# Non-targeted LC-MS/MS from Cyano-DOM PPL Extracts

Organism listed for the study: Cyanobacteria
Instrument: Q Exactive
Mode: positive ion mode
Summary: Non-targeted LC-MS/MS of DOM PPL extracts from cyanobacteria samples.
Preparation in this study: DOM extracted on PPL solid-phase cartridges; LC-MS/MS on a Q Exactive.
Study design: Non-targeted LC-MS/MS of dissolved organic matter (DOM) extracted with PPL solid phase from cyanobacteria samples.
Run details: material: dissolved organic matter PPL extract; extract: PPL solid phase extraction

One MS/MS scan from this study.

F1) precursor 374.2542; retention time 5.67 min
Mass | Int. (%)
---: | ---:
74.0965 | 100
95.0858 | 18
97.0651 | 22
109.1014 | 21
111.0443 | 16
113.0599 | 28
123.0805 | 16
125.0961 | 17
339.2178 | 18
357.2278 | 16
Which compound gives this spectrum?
Tentative composition C19H36NO6+. Estimated probability 0.88.
Fragment ions: 95.0858: C7H11+; 97.0651: C6H9O+; 109.1014: C8H13+; 111.0443: C6H7O2+; 113.0599: C6H9O2+; 123.0805: C8H11O+; 125.0961: C8H13O+; 339.2178: C19H31O5+; 357.2278: C19H33O6+
